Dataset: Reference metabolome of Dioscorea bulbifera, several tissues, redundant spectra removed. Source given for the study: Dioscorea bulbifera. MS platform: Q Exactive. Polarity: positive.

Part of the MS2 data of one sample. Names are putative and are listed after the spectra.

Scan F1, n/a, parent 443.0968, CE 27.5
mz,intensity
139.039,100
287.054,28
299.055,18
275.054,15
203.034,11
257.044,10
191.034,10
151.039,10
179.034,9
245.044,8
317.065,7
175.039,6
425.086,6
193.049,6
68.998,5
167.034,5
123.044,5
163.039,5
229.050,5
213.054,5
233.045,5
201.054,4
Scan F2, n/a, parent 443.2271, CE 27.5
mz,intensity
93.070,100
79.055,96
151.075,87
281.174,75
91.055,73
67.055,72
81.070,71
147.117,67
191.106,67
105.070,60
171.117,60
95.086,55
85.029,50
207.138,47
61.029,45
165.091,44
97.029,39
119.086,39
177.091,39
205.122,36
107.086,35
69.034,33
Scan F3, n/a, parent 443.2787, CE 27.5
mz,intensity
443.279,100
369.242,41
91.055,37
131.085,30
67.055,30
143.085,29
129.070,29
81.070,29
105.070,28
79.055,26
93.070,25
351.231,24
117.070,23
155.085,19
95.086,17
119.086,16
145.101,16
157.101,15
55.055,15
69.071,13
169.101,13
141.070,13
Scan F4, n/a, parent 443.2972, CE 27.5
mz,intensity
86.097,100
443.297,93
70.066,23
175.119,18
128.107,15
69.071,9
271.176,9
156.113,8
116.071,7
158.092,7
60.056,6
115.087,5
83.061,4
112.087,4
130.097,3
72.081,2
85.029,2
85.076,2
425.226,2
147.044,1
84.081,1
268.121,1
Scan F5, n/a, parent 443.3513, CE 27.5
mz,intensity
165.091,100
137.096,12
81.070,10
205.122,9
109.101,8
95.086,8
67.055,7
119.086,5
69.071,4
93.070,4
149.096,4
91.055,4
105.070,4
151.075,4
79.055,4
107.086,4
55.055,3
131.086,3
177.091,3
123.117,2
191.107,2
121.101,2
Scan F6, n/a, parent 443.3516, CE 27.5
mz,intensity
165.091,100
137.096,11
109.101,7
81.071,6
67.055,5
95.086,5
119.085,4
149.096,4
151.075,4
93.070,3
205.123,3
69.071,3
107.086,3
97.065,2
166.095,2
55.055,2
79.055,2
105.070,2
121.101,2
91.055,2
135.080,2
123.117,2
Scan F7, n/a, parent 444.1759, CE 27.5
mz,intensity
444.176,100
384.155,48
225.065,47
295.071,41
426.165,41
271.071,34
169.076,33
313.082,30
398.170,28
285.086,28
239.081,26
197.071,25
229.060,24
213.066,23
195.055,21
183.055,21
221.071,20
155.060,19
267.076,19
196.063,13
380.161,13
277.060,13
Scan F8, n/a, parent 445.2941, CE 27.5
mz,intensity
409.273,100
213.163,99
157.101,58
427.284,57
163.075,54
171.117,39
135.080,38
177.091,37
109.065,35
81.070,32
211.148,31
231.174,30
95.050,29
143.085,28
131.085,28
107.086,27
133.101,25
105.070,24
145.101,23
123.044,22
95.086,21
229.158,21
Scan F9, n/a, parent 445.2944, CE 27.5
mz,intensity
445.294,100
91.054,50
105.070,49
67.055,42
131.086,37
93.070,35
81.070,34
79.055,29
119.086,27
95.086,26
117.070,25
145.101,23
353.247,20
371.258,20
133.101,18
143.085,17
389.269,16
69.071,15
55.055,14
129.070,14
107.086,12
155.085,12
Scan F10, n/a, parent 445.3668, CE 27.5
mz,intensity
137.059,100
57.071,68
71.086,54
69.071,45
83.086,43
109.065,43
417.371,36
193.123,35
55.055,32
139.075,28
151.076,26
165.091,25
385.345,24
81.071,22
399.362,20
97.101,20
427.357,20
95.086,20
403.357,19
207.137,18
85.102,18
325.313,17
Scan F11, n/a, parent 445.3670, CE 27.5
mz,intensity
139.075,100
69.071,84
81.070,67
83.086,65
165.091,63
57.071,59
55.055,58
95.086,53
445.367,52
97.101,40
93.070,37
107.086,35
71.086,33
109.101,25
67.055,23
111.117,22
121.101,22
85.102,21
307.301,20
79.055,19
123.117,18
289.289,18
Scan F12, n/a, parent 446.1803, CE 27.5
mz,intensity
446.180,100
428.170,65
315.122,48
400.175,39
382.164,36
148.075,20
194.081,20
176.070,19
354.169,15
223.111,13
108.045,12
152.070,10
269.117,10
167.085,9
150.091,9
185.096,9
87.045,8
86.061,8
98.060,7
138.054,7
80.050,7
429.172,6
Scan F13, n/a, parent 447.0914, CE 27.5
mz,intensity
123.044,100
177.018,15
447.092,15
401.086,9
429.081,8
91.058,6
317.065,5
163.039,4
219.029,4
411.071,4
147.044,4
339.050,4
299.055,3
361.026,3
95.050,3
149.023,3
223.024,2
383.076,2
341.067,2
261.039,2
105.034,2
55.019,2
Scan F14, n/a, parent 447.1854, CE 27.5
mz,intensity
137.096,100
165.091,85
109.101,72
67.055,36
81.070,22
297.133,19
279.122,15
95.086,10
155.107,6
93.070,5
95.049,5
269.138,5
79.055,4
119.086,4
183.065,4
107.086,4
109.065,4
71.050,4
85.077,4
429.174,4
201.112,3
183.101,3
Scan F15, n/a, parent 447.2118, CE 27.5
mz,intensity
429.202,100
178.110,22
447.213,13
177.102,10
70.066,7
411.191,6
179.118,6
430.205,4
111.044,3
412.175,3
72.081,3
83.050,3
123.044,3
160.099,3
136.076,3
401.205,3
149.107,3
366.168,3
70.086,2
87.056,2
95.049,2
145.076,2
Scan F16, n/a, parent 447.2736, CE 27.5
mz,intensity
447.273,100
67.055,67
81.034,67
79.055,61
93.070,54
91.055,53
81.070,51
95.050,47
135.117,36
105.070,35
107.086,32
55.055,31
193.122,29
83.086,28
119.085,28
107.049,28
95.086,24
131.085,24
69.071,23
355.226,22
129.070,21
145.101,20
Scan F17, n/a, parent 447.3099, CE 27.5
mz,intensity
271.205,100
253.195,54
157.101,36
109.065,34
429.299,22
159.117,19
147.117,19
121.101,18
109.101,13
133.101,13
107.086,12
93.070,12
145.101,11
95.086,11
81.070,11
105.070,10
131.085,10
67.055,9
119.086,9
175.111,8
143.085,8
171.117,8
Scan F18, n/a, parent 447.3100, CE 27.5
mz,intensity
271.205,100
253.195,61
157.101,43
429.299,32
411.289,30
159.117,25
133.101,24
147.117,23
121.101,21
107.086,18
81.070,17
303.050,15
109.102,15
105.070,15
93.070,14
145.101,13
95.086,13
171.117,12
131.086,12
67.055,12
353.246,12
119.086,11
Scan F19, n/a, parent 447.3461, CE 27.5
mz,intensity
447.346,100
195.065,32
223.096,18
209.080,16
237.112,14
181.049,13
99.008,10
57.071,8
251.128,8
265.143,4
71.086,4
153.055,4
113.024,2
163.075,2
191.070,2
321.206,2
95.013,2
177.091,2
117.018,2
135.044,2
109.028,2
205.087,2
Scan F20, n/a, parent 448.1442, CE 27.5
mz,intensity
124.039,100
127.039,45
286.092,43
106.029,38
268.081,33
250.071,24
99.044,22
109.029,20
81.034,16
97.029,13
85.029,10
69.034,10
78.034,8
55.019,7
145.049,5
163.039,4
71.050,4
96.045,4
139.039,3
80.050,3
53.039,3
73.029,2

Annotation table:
F1 (443.0968): Composition C22H19O10+; not identified further. Class: Flavonoids.
Peaks:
  425.086 C22H17O9+
  317.065 C16H13O7+
  299.055 C16H11O6+
  287.054 C15H11O6+
  275.054 C14H11O6+
  257.044 C14H9O5+
  245.044 C13H9O5+
  233.045 C12H9O5+
  229.050 C13H9O4+
  213.054 C13H9O3+
  203.034 C11H7O4+
  201.054 C12H9O3+
  193.049 C10H9O4+
  191.034 C10H7O4+
  179.034 C9H7O4+
  175.039 C10H7O3+
  167.034 C8H7O4+
  163.039 C9H7O3+
  151.039 C8H7O3+
  139.039 C7H7O3+
  123.044 C7H7O2+
  68.998 C3HO2+
F2 (443.2271): Composition C22H35O9+; not identified further.
Peaks:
  281.174 C16H25O4+
  207.138 C13H19O2+
  205.122 C13H17O2+
  191.106 C12H15O2+
  177.091 C11H13O2+
  171.117 C13H15+
  165.091 C10H13O2+
  151.075 C9H11O2+
  147.117 C11H15+
  119.086 C9H11+
  107.086 C8H11+
  105.070 C8H9+
  97.029 C5H5O2+
  95.086 C7H11+
  93.070 C7H9+
  91.055 C7H7+
  85.029 C4H5O2+
  81.070 C6H9+
  79.055 C6H7+
  69.034 C4H5O+
  67.055 C5H7+
  61.029 C2H5O2+
F3 (443.2787): Composition C27H39O5+; not identified further.
Peaks:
  443.279 C27H39O5+ (precursor)
  369.242 C24H33O3+
  351.231 C24H31O2+
  169.101 C13H13+
  157.101 C12H13+
  155.085 C12H11+
  145.101 C11H13+
  143.085 C11H11+
  141.070 C11H9+
  131.085 C10H11+
  129.070 C10H9+
  119.086 C9H11+
  117.070 C9H9+
  105.070 C8H9+
  95.086 C7H11+
  93.070 C7H9+
  91.055 C7H7+
  81.070 C6H9+
  79.055 C6H7+
  69.071 C5H9+
  67.055 C5H7+
  55.055 C4H7+
F4 (443.2972): Likely formula C20H38N6O5 ([M+H]+, ion C20H39N6O5+).
Chance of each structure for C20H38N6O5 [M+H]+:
  Leupeptin acid, CC(=O)NC(CC(C)C)C(=O)NC(CC(C)C)C(=O)NC(CCCN=C(N)N)C(=O)O (30%)
  something else (70%)
Peaks:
  443.297 C20H39N6O5+ (precursor)
  271.176 C12H23N4O3+
  175.119 C6H15N4O2+
  158.092 C6H12N3O2+
  156.113 C7H14N3O+
  128.107 C7H14NO+
  116.071 C5H10NO2+
  115.087 C5H11N2O+
  86.097 C5H12N+
  83.061 C4H7N2+
  70.066 C4H8N+
  69.071 C5H9+
F5 (443.3513): Composition C29H47O3+; not identified further. Class: Prenol lipids.
Chance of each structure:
  13'-carboxy-alpha-tocopherol, Cc1c(C)c2c(c(C)c1O)CCC(C)(CCCC(C)CCCC(C)CCCC(C)C(=O)O)O2 as [M+H-H2O]+ (17%)
  CC(C)=CCCC(C)=CCCC(C)=CCCC(C)(O)CCc1c(C)c(O)c(C)c(C)c1O as [M+H]+ (6%)
  CC(C=O)=CCCC(C)CCCC(C)CCCC1(C)CCc2c(C)c(O)c(C)c(C)c2O1 as [M+H]+ (in silico) (4%)
  something else (73%)
Peaks:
  205.122 C13H17O2+
  165.091 C10H13O2+
  149.096 C10H13O+
  137.096 C9H13O+
  119.086 C9H11+
  109.101 C8H13+
  95.086 C7H11+
  93.070 C7H9+
  81.070 C6H9+
  69.071 C5H9+
  67.055 C5H7+
F6 (443.3516): Composition C29H47O3+; not identified further. Class: Prenol lipids.
Chance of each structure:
  13'-carboxy-alpha-tocopherol, Cc1c(C)c2c(c(C)c1O)CCC(C)(CCCC(C)CCCC(C)CCCC(C)C(=O)O)O2 as [M+H-H2O]+ (17%)
  CC(C)=CCCC(C)=CCCC(C)=CCCC(C)(O)CCc1c(C)c(O)c(C)c(C)c1O as [M+H]+ (6%)
  CC(C=O)=CCCC(C)CCCC(C)CCCC1(C)CCc2c(C)c(O)c(C)c(C)c2O1 as [M+H]+ (in silico) (4%)
  something else (73%)
Peaks:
  165.091 C10H13O2+
  137.096 C9H13O+
  109.101 C8H13+
  95.086 C7H11+
  81.071 C6H9+
  67.055 C5H7+
F7 (444.1759): Likely formula C22H25N3O7 ([M+H]+, ion C22H26N3O7+).
Peaks:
  444.176 C22H26N3O7+ (precursor)
  426.165 C22H24N3O6+
  398.170 C21H24N3O5+
  384.155 C20H22N3O5+
  380.161 C21H22N3O4+
  313.082 C16H13N2O5+
  295.071 C16H11N2O4+
  285.086 C15H13N2O4+
  271.071 C14H11N2O4+
  267.076 C15H11N2O3+
  239.081 C14H11N2O2+
  229.060 C12H9N2O3+
  225.065 C13H9N2O2+
  221.071 C14H9N2O+
  213.066 C12H9N2O2+
  197.071 C12H9N2O+
  196.063 C12H8N2O+•
  195.055 C12H7N2O+
  183.055 C11H7N2O+
  169.076 C11H9N2+
  155.060 C10H7N2+
F8 (445.2941): Composition C27H41O5+; not identified further. Class: Steroids and steroid derivatives.
Peaks:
  427.284 C27H39O4+
  409.273 C27H37O3+
  231.174 C16H23O+
  229.158 C16H21O+
  213.163 C16H21+
  211.148 C16H19+
  177.091 C11H13O2+
  171.117 C13H15+
  163.075 C10H11O2+
  157.101 C12H13+
  145.101 C11H13+
  143.085 C11H11+
  135.080 C9H11O+
  133.101 C10H13+
  131.085 C10H11+
  123.044 C7H7O2+
  109.065 C7H9O+
  107.086 C8H11+
  105.070 C8H9+
  95.086 C7H11+
  95.050 C6H7O+
  81.070 C6H9+
F9 (445.2944): Composition C27H41O5+; not identified further.
Peaks:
  445.294 C27H41O5+ (precursor)
  389.269 C24H37O4+
  371.258 C24H35O3+
  353.247 C24H33O2+
  155.085 C12H11+
  145.101 C11H13+
  143.085 C11H11+
  133.101 C10H13+
  131.086 C10H11+
  129.070 C10H9+
  119.086 C9H11+
  117.070 C9H9+
  107.086 C8H11+
  105.070 C8H9+
  95.086 C7H11+
  93.070 C7H9+
  91.054 C7H7+
  81.070 C6H9+
  79.055 C6H7+
  69.071 C5H9+
  67.055 C5H7+
  55.055 C4H7+
F10 (445.3668): Composition C29H49O3+; not identified further. Class: Prenol lipids.
Peaks:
  427.357 C29H47O2+
  417.371 C28H49O2+
  403.357 C27H47O2+
  399.362 C28H47O+
  385.345 C27H45O+
  207.137 C13H19O2+
  193.123 C12H17O2+
  165.091 C10H13O2+
  151.076 C9H11O2+
  139.075 C8H11O2+
  137.059 C8H9O2+
  109.065 C7H9O+
  97.101 C7H13+
  95.086 C7H11+
  85.102 C6H13+
  83.086 C6H11+
  81.071 C6H9+
  71.086 C5H11+
  69.071 C5H9+
  57.071 C4H9+
  55.055 C4H7+
F11 (445.3670): Composition C29H49O3+; not identified further.
Chance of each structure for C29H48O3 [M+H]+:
  Cc1c(C)c2c(c(C=O)c1O)CCC(C)(CCCC(C)CCCC(C)CCCC(C)C)O2 (8%)
  CC(=CCC1=C(C)C(=O)C2(C)OC2(C)C1=O)CCCC(C)CCCC(C)CCCC(C)C (4%)
  something else (88%)
Peaks:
  445.367 C29H49O3+ (precursor)
  289.289 C21H37+
  165.091 C10H13O2+
  139.075 C8H11O2+
  123.117 C9H15+
  121.101 C9H13+
  111.117 C8H15+
  109.101 C8H13+
  107.086 C8H11+
  97.101 C7H13+
  95.086 C7H11+
  93.070 C7H9+
  85.102 C6H13+
  83.086 C6H11+
  81.070 C6H9+
  79.055 C6H7+
  71.086 C5H11+
  69.071 C5H9+
  67.055 C5H7+
  57.071 C4H9+
  55.055 C4H7+
F12 (446.1803): Composition C23H28NO8+; not identified further.
Peaks:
  446.180 C23H28NO8+ (precursor)
  428.170 C23H26NO7+
  400.175 C22H26NO6+
  382.164 C22H24NO5+
  354.169 C21H24NO4+
  315.122 C18H19O5+
  269.117 C17H17O3+
  223.111 C16H15O+
  194.081 C10H12NO3+
  185.096 C13H13O+
  176.070 C10H10NO2+
  167.085 C13H11+
  152.070 C8H10NO2+
  150.091 C9H12NO+
  148.075 C9H10NO+
  138.054 C7H8NO2+
  108.045 C6H6NO+
  98.060 C5H8NO+
  87.045 C4H7O2+
  86.061 C4H8NO+
  80.050 C5H6N+
F13 (447.0914): Composition C21H19O11+; not identified further.
Peaks:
  447.092 C21H19O11+ (precursor)
  429.081 C21H17O10+
  411.071 C21H15O9+
  401.086 C20H17O9+
  317.065 C16H13O7+
  219.029 C11H7O5+
  177.018 C9H5O4+
  163.039 C9H7O3+
  123.044 C7H7O2+
F14 (447.1854): Likely formula C20H30O11 ([M+H]+, ion C20H31O11+).
Peaks:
  297.133 C15H21O6+
  279.122 C15H19O5+
  269.138 C14H21O5+
  183.065 C9H11O4+
  165.091 C10H13O2+
  155.107 C9H15O2+
  137.096 C9H13O+
  119.086 C9H11+
  109.101 C8H13+
  95.086 C7H11+
  95.049 C6H7O+
  93.070 C7H9+
  81.070 C6H9+
  79.055 C6H7+
  67.055 C5H7+
F15 (447.2118): Likely formula C23H30N2O7 ([M+H]+, ion C23H31N2O7+).
Peaks:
  447.213 C23H31N2O7+ (precursor)
  429.202 C23H29N2O6+
  411.191 C23H27N2O5+
  179.118 C10H15N2O+
  178.110 C10H14N2O+•
  177.102 C10H13N2O+
  70.066 C4H8N+
F16 (447.2736): Composition C26H39O6+; not identified further.
Peaks:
  447.273 C26H39O6+ (precursor)
  355.226 C23H31O3+
  193.122 C12H17O2+
  145.101 C11H13+
  135.117 C10H15+
  131.085 C10H11+
  129.070 C10H9+
  119.085 C9H11+
  107.086 C8H11+
  107.049 C7H7O+
  105.070 C8H9+
  95.086 C7H11+
  95.050 C6H7O+
  93.070 C7H9+
  91.055 C7H7+
  83.086 C6H11+
  81.070 C6H9+
  81.034 C5H5O+
  79.055 C6H7+
  69.071 C5H9+
  67.055 C5H7+
  55.055 C4H7+
F17 (447.3099): Composition C27H43O5+; not identified further.
Peaks:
  429.299 C27H41O4+
  271.205 C19H27O+
  253.195 C19H25+
  175.111 C12H15O+
  171.117 C13H15+
  159.117 C12H15+
  157.101 C12H13+
  147.117 C11H15+
  145.101 C11H13+
  143.085 C11H11+
  133.101 C10H13+
  131.085 C10H11+
  121.101 C9H13+
  119.086 C9H11+
  109.101 C8H13+
  109.065 C7H9O+
  107.086 C8H11+
  105.070 C8H9+
  95.086 C7H11+
  93.070 C7H9+
  81.070 C6H9+
  67.055 C5H7+
F18 (447.3100): Composition C27H43O5+; not identified further.
Peaks:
  429.299 C27H41O4+
  411.289 C27H39O3+
  353.246 C24H33O2+
  271.205 C19H27O+
  253.195 C19H25+
  171.117 C13H15+
  159.117 C12H15+
  157.101 C12H13+
  147.117 C11H15+
  145.101 C11H13+
  133.101 C10H13+
  131.086 C10H11+
  121.101 C9H13+
  119.086 C9H11+
  109.102 C8H13+
  107.086 C8H11+
  105.070 C8H9+
  95.086 C7H11+
  93.070 C7H9+
  81.070 C6H9+
  67.055 C5H7+
F19 (447.3461): Composition C28H47O4+; not identified further.
Chance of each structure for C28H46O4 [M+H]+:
  CCCCCCCCCCCCCCCCCC1CC(=O)c2c(O)c(C)c(O)c(C)c2O1 (7%)
  CCCCC=CCCCCCCCCCCCCCCCC1=C(O)C(=O)C(C)=C(O)C1=O (3%)
  CCCCC=CCCCCCCCCCCCCCCCCC1=C(O)C(=O)C=C(O)C1=O (in silico) (3%)
  something else (87%)
Peaks:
  447.346 C28H47O4+ (precursor)
  321.206 C19H29O4+
  265.143 C15H21O4+
  251.128 C14H19O4+
  237.112 C13H17O4+
  223.096 C12H15O4+
  209.080 C11H13O4+
  205.087 C12H13O3+
  195.065 C10H11O4+
  191.070 C11H11O3+
  181.049 C9H9O4+
  177.091 C11H13O2+
  163.075 C10H11O2+
  153.055 C8H9O3+
  135.044 C8H7O2+
  117.018 C4H5O4+
  113.024 C5H5O3+
  109.028 C6H5O2+
  99.008 C4H3O3+
  95.013 C5H3O2+
  71.086 C5H11+
  57.071 C4H9+
F20 (448.1442): Composition C18H26NO12+; not identified further.
Peaks:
  286.092 C12H16NO7+
  268.081 C12H14NO6+
  250.071 C12H12NO5+
  163.039 C9H7O3+
  145.049 C6H9O4+
  127.039 C6H7O3+
  124.039 C6H6NO2+
  109.029 C6H5O2+
  106.029 C6H4NO+
  99.044 C5H7O2+
  97.029 C5H5O2+
  96.045 C5H6NO+
  85.029 C4H5O2+
  81.034 C5H5O+
  78.034 C5H4N+
  71.050 C4H7O+
  69.034 C4H5O+
  55.019 C3H3O+
